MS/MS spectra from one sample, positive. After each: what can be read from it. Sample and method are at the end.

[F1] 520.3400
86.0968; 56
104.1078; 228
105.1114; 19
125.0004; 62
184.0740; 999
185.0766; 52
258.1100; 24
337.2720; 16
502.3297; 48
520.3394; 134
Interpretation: [M+H]+ of LPC 18:2, C26H50NO7P (rule-based lipid annotation). It comes off at 6.3 min.

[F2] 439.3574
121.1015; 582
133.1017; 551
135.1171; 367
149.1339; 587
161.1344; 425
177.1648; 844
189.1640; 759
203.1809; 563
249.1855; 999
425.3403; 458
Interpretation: Ion formula C30H47O2+; adduct and structure open. It comes off at 6.5 min.

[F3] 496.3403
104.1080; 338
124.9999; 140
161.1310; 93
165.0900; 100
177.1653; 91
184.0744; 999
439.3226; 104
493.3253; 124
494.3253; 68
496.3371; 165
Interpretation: Fragments are those of a lysophosphatidylcholine. Mass fits LPC 16:0, C24H50NO7P, as [M+H]+. It comes off at 6.6 min.

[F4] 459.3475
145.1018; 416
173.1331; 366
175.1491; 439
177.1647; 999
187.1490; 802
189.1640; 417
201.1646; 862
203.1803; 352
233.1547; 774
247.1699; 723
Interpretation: Likely formula C29H46O4 ([M+H]+, ion C29H47O4+). Class: Prenol lipids. It comes off at 6.6 min.

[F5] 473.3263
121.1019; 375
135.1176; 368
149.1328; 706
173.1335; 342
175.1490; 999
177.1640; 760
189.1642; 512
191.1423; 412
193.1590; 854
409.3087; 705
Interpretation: Likely formula C29H44O5 ([M+H]+, ion C29H45O5+). Class: Prenol lipids. It comes off at 6.3 min.

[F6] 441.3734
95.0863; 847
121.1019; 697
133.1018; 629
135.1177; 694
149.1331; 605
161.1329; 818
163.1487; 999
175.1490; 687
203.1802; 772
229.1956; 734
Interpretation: Neutral formula C30H48O2 ([M+H]+); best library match Soyaspongenol C, SMILES CC1(C)C=CC2(C)CCC3(C)C(=CCC4C5(C)CCC(O)C(C)(CO)C5CCC43C)C2C1. It comes off at 7.3 min.

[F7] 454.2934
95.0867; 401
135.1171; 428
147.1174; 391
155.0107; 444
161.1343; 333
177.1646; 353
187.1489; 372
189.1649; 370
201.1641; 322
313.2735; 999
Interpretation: lysophosphatidylethanolamine; LPE 16:0; C21H44NO7P; [M+H]+. It comes off at 6.4 min.

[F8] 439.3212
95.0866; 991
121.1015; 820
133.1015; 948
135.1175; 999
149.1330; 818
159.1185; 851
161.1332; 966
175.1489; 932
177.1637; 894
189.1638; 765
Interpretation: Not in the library, but it fragments like 3-Hydroxy-11-ursen-28,13-olide (CC1CCC23CCC4(C)C5(C)CCC6C(C)(C)C(O)CCC6(C)C5C=CC4(OC2=O)C3C1C) offset by -16.0313 = -CH4. Ion C29H43O3+, neutral C29H42O3. The scaffold is a hypothesis. It comes off at 7.1 min.

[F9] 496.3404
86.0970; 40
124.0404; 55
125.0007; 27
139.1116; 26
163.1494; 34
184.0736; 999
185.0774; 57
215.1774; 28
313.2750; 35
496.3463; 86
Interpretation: Ion formula C24H51NO7P+; adduct and structure open. Class: Glycerophospholipids. It comes off at 6.4 min.

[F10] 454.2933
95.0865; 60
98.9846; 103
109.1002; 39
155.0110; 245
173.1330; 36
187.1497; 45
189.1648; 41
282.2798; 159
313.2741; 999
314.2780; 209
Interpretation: Fragments are those of a lysophosphatidylethanolamine. Mass fits LPE 16:0, C21H44NO7P, as [M+H]+. It comes off at 6.4 min.

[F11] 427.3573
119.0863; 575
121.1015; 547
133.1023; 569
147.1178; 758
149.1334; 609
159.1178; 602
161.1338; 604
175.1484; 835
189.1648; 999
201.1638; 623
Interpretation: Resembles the [M+H]+ spectrum of Soyaspongenol C (CC1(C)C=CC2(C)CCC3(C)C(=CCC4C5(C)CCC(O)C(C)(CO)C5CCC43C)C2C1, m/z 441.3727); the precursor differs by -CH2. So [M+H]+ of C29H46O2. Likely change: one CH2 fewer (demethylated form or lower homolog). Treat the relationship as a lead only. It comes off at 6.8 min.

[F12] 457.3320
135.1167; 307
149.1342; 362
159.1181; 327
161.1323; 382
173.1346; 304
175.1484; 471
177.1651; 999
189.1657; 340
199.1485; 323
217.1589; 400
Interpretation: Likely formula C29H44O4 ([M+H]+, ion C29H45O4+). It comes off at 7.1 min.

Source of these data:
Sample origin: Mus musculus
Mass spectrometer: maXis
Health: healthy
Method: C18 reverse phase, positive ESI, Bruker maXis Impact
Treatment: Salmonella infection
Sex: male
Time: day 15
Extract: 50% methanol
Material: feces
Data set: SEED - Mouse Fecal Samples
Tags: mouse, fecal, CMI, SEED
